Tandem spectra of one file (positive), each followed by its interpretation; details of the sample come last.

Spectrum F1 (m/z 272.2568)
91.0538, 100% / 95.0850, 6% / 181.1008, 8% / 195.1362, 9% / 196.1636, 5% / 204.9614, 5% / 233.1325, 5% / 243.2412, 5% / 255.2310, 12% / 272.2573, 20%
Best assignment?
Composition C16H34NO2+; not identified further. Estimated probability 0.97. Observed at 628 s.
Annotated peaks: 272.2573 C16H34NO2+ (precursor); 255.2310 C16H31O2+ loss of NH3; 95.0850 C7H11+; 91.0538 C7H7+

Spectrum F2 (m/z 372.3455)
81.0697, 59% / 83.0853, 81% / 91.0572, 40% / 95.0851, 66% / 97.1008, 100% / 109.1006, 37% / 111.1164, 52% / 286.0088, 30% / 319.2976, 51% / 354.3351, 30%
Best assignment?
Composition C22H46NO3+; not identified further. Estimated probability 1.00. Observed at 628 s.
Annotated peaks: 354.3351 C22H44NO2+ loss of H2O; 319.2976 C22H39O+ loss of 2 H2O + NH3; 111.1164 C8H15+; 109.1006 C8H13+; 97.1008 C7H13+; 95.0851 C7H11+; 83.0853 C6H11+; 81.0697 C6H9+

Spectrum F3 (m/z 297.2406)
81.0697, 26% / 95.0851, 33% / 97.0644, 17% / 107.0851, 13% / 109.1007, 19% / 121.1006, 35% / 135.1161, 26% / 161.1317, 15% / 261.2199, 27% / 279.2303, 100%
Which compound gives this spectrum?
Composition C18H33O3+; not identified further. Estimated probability 1.00. Observed at 631 s.
Annotated peaks: 279.2303 C18H31O2+ loss of H2O; 261.2199 C18H29O+ loss of 2 H2O; 161.1317 C12H17+; 135.1161 C10H15+; 121.1006 C9H13+; 109.1007 C8H13+; 107.0851 C8H11+; 97.0644 C6H9O+; 95.0851 C7H11+; 81.0697 C6H9+

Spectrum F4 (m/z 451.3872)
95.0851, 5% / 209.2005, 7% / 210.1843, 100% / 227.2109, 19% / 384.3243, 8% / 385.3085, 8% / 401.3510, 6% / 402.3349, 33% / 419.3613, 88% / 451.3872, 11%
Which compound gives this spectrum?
Composition C27H51N2O3+; not identified further. Estimated probability 0.97. Observed at 633 s.
Annotated peaks: 451.3872 C27H51N2O3+ (precursor); 419.3613 C26H47N2O2+ loss of CH4O; 402.3349 C26H44NO2+ loss of CH7NO; 401.3510 C26H45N2O+ loss of CH6O2; 384.3243 C26H42NO+ loss of CH9NO2; 227.2109 C13H27N2O+; 210.1843 C13H24NO+; 209.2005 C13H25N2+; 95.0851 C7H11+

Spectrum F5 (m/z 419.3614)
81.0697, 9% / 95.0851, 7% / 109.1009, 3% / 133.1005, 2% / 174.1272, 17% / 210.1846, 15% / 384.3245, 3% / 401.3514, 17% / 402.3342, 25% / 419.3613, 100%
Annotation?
Composition C26H47N2O2+; not identified further. Estimated probability 0.99. Possibly an in-source product of F4. Observed at 634 s.
Annotated peaks: 419.3613 C26H47N2O2+ (precursor); 402.3342 C26H44NO2+ loss of NH3; 401.3514 C26H45N2O+ loss of H2O; 384.3245 C26H42NO+ loss of H2O + NH3; 210.1846 C13H24NO+; 174.1272 C12H16N+; 133.1005 C10H13+; 109.1009 C8H13+; 95.0851 C7H11+; 81.0697 C6H9+

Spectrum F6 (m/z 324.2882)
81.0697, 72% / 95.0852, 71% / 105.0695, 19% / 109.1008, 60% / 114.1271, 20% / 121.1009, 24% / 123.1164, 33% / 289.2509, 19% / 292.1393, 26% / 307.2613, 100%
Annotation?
Composition C20H38NO2+; not identified further. Estimated probability 1.00. Observed at 638 s.
Annotated peaks: 307.2613 C20H35O2+ loss of NH3; 289.2509 C20H33O+ loss of H2O + NH3; 123.1164 C9H15+; 121.1009 C9H13+; 109.1008 C8H13+; 105.0695 C8H9+; 95.0852 C7H11+; 81.0697 C6H9+

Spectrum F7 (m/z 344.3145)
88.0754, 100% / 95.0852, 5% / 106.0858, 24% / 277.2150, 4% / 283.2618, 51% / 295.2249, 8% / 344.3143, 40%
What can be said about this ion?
Ion C20H42NO3+, likely [M+H]+ of C20H41NO3; structure open. Likely class: Fatty Acyls. Estimated probability 0.99. Observed at 640 s.
Ranked candidates for C20H41NO3 [M+H]+: N,N-bis(2-hydroxyethyl)hexadecanamide, CCCCCCCCCCCCCCCC(=O)N(CCO)CCO (45%); 2-(2-hydroxyethylamino)ethyl hexadecanoate, CCCCCCCCCCCCCCCC(=O)OCCNCCO (in silico) (5%); something else (50%)
Annotated peaks: 344.3143 C20H42NO3+ (precursor); 283.2618 C18H35O2+ loss of C2H7NO; 106.0858 C4H12NO2+; 95.0852 C7H11+; 88.0754 C4H10NO+

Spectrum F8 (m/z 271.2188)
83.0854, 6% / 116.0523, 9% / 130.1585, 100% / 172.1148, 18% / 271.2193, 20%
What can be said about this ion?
Ion C15H31N2S+, likely [M+H]+ of C15H30N2S; structure open. Likely class: Thioureas. Estimated probability 1.00. Observed at 640 s.
Ranked candidates for C15H30N2S [M+H]+: 1,1-dibutyl-3-cyclohexylthiourea, CCCCN(CCCC)C(=S)NC1CCCCC1 (36%); 3-cyclohexyl-1,1-bis(2-methylpropyl)thiourea, CC(C)CN(CC(C)C)C(=S)NC1CCCCC1 (15%); something else (49%)
Annotated peaks: 271.2193 C15H31N2S+ (precursor); 172.1148 C9H18NS+ loss of C6H13N; 130.1585 C8H20N+; 116.0523 C5H10NS+; 83.0854 C6H11+

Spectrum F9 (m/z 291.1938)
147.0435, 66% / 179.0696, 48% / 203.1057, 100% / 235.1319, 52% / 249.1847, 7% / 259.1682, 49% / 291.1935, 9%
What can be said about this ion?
Composition C18H27O3+; not identified further. Likely class: Cinnamic acids and derivatives. Estimated probability 1.00. Observed at 642 s.
Annotated peaks: 291.1935 C18H27O3+ (precursor); 259.1682 C17H23O2+ loss of CH4O; 249.1847 C16H25O2+ loss of C2H2O; 235.1319 C14H19O3+ loss of C4H8; 203.1057 C13H15O2+ loss of C5H12O; 179.0696 C10H11O3+; 147.0435 C9H7O2+

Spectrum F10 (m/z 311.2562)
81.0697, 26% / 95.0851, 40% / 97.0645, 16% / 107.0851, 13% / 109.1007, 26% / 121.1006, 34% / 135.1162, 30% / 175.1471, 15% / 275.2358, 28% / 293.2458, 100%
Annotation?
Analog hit: FA 20:2 | [M+H]+ | delta +1.9793 | +O -CH2. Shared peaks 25, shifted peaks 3. Ion C19H35O3+, neutral C19H34O3. The scaffold is a hypothesis. Observed at 643 s.
Annotated peaks: 293.2458 C19H33O2+ loss of H2O; 275.2358 C19H31O+ loss of 2 H2O; 135.1162 C10H15+; 121.1006 C9H13+; 109.1007 C8H13+; 107.0851 C8H11+; 97.0645 C6H9O+; 95.0851 C7H11+; 81.0697 C6H9+

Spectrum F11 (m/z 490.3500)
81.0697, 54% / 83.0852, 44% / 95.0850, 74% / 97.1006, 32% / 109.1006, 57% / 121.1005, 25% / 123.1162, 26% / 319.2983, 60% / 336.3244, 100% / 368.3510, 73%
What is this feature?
Precursor ion composition C29H48NO5+; no structure assigned. Observed at 643 s.
Annotated peaks: 336.3244 C22H42NO+; 319.2983 C22H39O+; 123.1162 C9H15+; 121.1005 C9H13+; 109.1006 C8H13+; 97.1006 C7H13+; 95.0850 C7H11+; 83.0852 C6H11+; 81.0697 C6H9+

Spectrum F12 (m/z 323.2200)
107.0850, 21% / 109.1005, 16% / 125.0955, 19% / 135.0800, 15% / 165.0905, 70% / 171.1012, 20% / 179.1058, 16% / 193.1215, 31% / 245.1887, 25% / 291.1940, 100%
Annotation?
Composition C19H31O4+; not identified further. Estimated probability 1.00. Observed at 646 s.
Annotated peaks: 291.1940 C18H27O3+ loss of CH4O; 245.1887 C17H25O+ loss of C2H6O3; 193.1215 C12H17O2+; 179.1058 C11H15O2+; 171.1012 C9H15O3+; 165.0905 C10H13O2+; 135.0800 C9H11O+; 125.0955 C8H13O+; 109.1005 C8H13+; 107.0850 C8H11+

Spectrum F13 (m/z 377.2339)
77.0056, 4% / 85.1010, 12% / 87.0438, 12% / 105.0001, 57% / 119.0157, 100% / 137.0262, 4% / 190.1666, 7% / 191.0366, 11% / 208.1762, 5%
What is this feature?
Ion C19H37O5S+, likely [M+H]+ of C19H36O5S; structure open. Estimated probability 0.92. Observed at 647 s.
Annotated peaks: 191.0366 C7H11O4S+; 137.0262 C4H9O3S+; 119.0157 C4H7O2S+; 105.0001 C3H5O2S+; 87.0438 C4H7O2+; 85.1010 C6H13+; 77.0056 C2H5OS+

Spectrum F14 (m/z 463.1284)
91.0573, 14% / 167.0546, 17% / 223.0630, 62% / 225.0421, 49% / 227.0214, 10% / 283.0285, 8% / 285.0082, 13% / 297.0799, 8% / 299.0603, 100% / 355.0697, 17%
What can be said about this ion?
Composition C23H22F3N2O3S+; not identified further. Estimated probability 0.92. Observed at 653 s.
Annotated peaks: 299.0603 C16H9F2N2O2+; 297.0799 C20H10FN2+; 91.0573 C4H11S+

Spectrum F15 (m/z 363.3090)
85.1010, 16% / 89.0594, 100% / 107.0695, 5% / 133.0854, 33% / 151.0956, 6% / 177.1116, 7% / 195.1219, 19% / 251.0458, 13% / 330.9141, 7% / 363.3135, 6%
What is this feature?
Composition C20H43O5+; not identified further. Likely class: Organooxygen compounds. Estimated probability 1.00. Observed at 654 s.
Annotated peaks: 195.1219 C8H19O5+; 151.0956 C6H15O4+; 107.0695 C4H11O3+; 85.1010 C6H13+

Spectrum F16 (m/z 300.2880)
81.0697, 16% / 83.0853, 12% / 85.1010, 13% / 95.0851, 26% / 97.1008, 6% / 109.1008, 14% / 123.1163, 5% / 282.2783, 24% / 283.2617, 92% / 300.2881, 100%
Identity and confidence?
Composition C18H38NO2+; not identified further. May be an in-source fragment. Estimated probability 1.00. Observed at 657 s.
Annotated peaks: 300.2881 C18H38NO2+ (precursor); 283.2617 C18H35O2+ loss of NH3; 282.2783 C18H36NO+ loss of H2O; 123.1163 C9H15+; 109.1008 C8H13+; 97.1008 C7H13+; 95.0851 C7H11+; 85.1010 C6H13+; 83.0853 C6H11+; 81.0697 C6H9+

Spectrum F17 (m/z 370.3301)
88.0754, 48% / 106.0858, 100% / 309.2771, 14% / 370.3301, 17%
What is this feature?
Lipid FA 18:1 amide of diethanolamine (C22H43NO3, [M+H]+); chains and positions are not fixed. Estimated probability 0.92. Observed at 657 s.
Annotated peaks: 370.3301 C22H44NO3+ (precursor); 309.2771 C20H37O2+ loss of C2H7NO; 106.0858 C4H12NO2+; 88.0754 C4H10NO+

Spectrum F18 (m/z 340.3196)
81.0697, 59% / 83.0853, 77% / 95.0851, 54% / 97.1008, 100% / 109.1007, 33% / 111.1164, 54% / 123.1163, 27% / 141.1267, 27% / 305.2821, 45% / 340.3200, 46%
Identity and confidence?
Composition C21H42NO2+; not identified further. Estimated probability 0.99. Observed at 661 s.
Annotated peaks: 340.3200 C21H42NO2+ (precursor); 305.2821 C21H37O+ loss of H2O + NH3; 141.1267 C9H17O+; 123.1163 C9H15+; 111.1164 C8H15+; 109.1007 C8H13+; 97.1008 C7H13+; 95.0851 C7H11+; 83.0853 C6H11+; 81.0697 C6H9+

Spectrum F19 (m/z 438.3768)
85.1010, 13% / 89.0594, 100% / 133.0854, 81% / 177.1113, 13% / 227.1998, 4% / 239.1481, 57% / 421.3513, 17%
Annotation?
Ion C23H52NO6+, likely [M+NH4]+ of C23H48O6; structure open. Estimated probability 0.97. Observed at 662 s.
Ranked candidates for C23H48O6 [M+NH4]+: 2-[2-[2-[2-(2-tridecoxyethoxy)ethoxy]ethoxy]ethoxy]ethanol, CCCCCCCCCCCCCOCCOCCOCCOCCOCCO (30%); something else (70%)
Annotated peaks: 421.3513 C23H49O6+ loss of NH3; 239.1481 C10H23O6+; 227.1998 C14H27O2+; 85.1010 C6H13+

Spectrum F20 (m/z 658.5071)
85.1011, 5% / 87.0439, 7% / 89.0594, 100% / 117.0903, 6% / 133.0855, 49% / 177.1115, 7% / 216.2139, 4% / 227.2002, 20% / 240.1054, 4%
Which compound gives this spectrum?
Ion C33H72NO11+, likely [M+NH4]+ of C33H68O11; structure open. Estimated probability 0.97. Observed at 662 s.
Ranked candidates for C33H68O11 [M+NH4]+: C13-Alcohol-10-ethoxylate, CCCCCCCCCCCCCOCCOCCOCCOCCOCCOCCOCCOCCOCCOCCO (43%); CC(C)CCCCCCCCCCOCCOCCOCCOCCOCCOCCOCCOCCOCCOCCO (5%); something else (52%)
Annotated peaks: 227.2002 C14H27O2+; 177.1115 C8H17O4+; 133.0855 C6H13O3+; 117.0903 C6H13O2+; 89.0594 C4H9O2+; 87.0439 C4H7O2+; 85.1011 C6H13+

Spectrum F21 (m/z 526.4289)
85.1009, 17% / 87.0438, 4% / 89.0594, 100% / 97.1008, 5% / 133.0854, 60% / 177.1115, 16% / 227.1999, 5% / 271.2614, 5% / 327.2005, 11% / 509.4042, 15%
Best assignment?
Ion C27H60NO8+, likely [M+NH4]+ of C27H56O8; structure open. Estimated probability 0.96. Observed at 664 s.
Ranked candidates for C27H56O8 [M+NH4]+: CCCCCCCCCCCCCOCCOCCOCCOCCOCCOCCOCCO (19%); CCCCCCCCCCCC(C)OCCOCCOCCOCCOCCOCCOCCO (in silico) (10%); something else (71%)
Annotated peaks: 509.4042 C27H57O8+ loss of NH3; 327.2005 C14H31O8+; 271.2614 C17H35O2+; 227.1999 C14H27O2+; 97.1008 C7H13+; 87.0438 C4H7O2+; 85.1009 C6H13+

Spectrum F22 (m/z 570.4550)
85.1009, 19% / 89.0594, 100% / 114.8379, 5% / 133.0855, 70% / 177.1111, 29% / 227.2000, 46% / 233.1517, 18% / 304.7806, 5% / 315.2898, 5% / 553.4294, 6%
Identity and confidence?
Ion C29H64NO9+, likely [M+NH4]+ of C29H60O9; structure open. Estimated probability 0.93. Observed at 664 s.
Ranked candidates for C29H60O9 [M+NH4]+: CCCCCCCCCCCCCOCCOCCOCCOCCOCCOCCOCCOCCO (30%); CC(C)CCCCCCCCCCOCCOCCOCCOCCOCCOCCOCCOCCO (7%); something else (63%)
Annotated peaks: 553.4294 C29H61O9+ loss of NH3; 233.1517 C15H21O2+; 227.2000 C14H27O2+; 177.1111 C8H17O4+; 133.0855 C6H13O3+; 89.0594 C4H9O2+; 85.1009 C6H13+

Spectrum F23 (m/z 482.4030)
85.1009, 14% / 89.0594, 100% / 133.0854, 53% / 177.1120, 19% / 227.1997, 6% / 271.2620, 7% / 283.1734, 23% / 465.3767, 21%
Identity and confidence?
Ion C25H56NO7+, likely [M+NH4]+ of C25H52O7; structure open. Estimated probability 0.98. Observed at 666 s.
Ranked candidates for C25H52O7 [M+NH4]+: CCCCCCCCCCCCCOCCOCCOCCOCCOCCOCCO (30%); CC(C)CCCCCCCCCCOCCOCCOCCOCCOCCOCCO (9%); something else (61%)
Annotated peaks: 465.3767 C25H53O7+ loss of NH3; 283.1734 C12H27O7+; 227.1997 C14H27O2+; 85.1009 C6H13+

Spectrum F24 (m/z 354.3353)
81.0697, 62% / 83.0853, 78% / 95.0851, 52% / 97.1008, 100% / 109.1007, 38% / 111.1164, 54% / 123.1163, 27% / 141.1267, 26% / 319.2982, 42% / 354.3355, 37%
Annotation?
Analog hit: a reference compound | NCCCCCCCCCCCCCCCC(=O)C1CCCCC1 | [M+H]+ | delta +15.9949 | +O. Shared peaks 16, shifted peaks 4. Likely C22H43NO2, observed as [M+H]+. The formula is firmer than the structure. Observed at 670 s.
Annotated peaks: 354.3355 C22H44NO2+ (precursor); 319.2982 C22H39O+ loss of H2O + NH3; 141.1267 C9H17O+; 123.1163 C9H15+; 111.1164 C8H15+; 109.1007 C8H13+; 97.1008 C7H13+; 95.0851 C7H11+; 83.0853 C6H11+; 81.0697 C6H9+

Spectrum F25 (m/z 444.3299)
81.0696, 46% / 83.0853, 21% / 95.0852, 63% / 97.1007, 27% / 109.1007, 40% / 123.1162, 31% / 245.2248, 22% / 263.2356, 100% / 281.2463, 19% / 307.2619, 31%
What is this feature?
Ion C24H46NO6+, likely [M+NH4]+ of C24H42O6; structure open. Likely class: Fatty Acyls. Estimated probability 0.99. Observed at 673 s.
Annotated peaks: 307.2619 C20H35O2+; 281.2463 C18H33O2+; 263.2356 C18H31O+; 123.1162 C9H15+; 109.1007 C8H13+; 97.1007 C7H13+; 95.0852 C7H11+; 83.0853 C6H11+; 81.0696 C6H9+

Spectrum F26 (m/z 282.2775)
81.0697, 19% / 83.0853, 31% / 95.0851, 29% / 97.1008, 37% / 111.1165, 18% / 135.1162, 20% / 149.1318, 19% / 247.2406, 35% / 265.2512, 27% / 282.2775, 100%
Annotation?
Composition C18H36NO+; not identified further. May be an in-source fragment. Estimated probability 1.00. Observed at 673 s.
Annotated peaks: 282.2775 C18H36NO+ (precursor); 265.2512 C18H33O+ loss of NH3; 247.2406 C18H31+ loss of H2O + NH3; 149.1318 C11H17+; 135.1162 C10H15+; 111.1165 C8H15+; 97.1008 C7H13+; 95.0851 C7H11+; 83.0853 C6H11+; 81.0697 C6H9+

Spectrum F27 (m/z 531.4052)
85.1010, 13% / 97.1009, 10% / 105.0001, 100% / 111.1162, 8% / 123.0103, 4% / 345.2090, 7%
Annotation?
Ion C30H59O5S+, likely [M+H]+ of C30H58O5S; structure open. Estimated probability 0.97. Observed at 674 s.
Ranked candidates for C30H58O5S [M+H]+: Didodecyl 3,3'-sulphinylbispropionate, CCCCCCCCCCCCOC(=O)CC[S+]([O-])CCC(=O)OCCCCCCCCCCCC (44%); CCCCCCCCCCCCOC(=O)CCSCCC(=O)OCCCCCCC(O)CCCCC (4%); CCCCCCCCCCCCOC(=O)CCSCC(O)C(=O)OCCCCCCCCCCCC (3%); CCCCCCCCCCCCOC(=O)CCSCCC(=O)OCCCCCCCCCCCCO (in silico) (3%); something else (46%)
Annotated peaks: 345.2090 C18H33O4S+; 123.0103 C3H7O3S+; 111.1162 C8H15+; 105.0001 C3H5O2S+; 97.1009 C7H13+; 85.1010 C6H13+

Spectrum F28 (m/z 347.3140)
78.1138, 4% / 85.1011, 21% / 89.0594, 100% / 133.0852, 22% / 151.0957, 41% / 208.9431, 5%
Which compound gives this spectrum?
Composition C20H43O4+; not identified further. Estimated probability 1.00. Observed at 681 s.
Annotated peaks: 151.0957 C6H15O4+; 85.1011 C6H13+

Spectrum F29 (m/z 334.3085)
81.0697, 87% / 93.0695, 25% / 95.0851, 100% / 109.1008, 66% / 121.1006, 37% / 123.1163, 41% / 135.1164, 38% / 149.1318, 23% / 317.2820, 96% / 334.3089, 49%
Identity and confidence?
Composition C22H40NO+; not identified further. Estimated probability 1.00. Observed at 684 s.
Annotated peaks: 334.3089 C22H40NO+ (precursor); 317.2820 C22H37O+ loss of NH3; 149.1318 C11H17+; 135.1164 C10H15+; 123.1163 C9H15+; 121.1006 C9H13+; 109.1008 C8H13+; 95.0851 C7H11+; 93.0695 C7H9+; 81.0697 C6H9+

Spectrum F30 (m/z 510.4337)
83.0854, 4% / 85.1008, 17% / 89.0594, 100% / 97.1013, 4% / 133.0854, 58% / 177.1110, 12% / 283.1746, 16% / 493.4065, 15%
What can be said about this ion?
Ion C27H60NO7+, likely [M+NH4]+ of C27H56O7; structure open. Estimated probability 0.98. Observed at 693 s.
Ranked candidates for C27H56O7 [M+NH4]+: CCCCCCCCCCCCCCCOCCOCCOCCOCCOCCOCCO (50%); something else (50%)
Annotated peaks: 493.4065 C27H57O7+ loss of NH3; 283.1746 C12H27O7+; 97.1013 C7H13+; 85.1008 C6H13+; 83.0854 C6H11+

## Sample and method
Source given for the study: environmental samples
Acquired on: Q Exactive
Extract: solid phase extraction (PPL), methanol
Setting: Amazon rain-forest soil
Method: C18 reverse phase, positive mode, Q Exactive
Material: soil dissolved organic matter
Dataset: Soil DOM
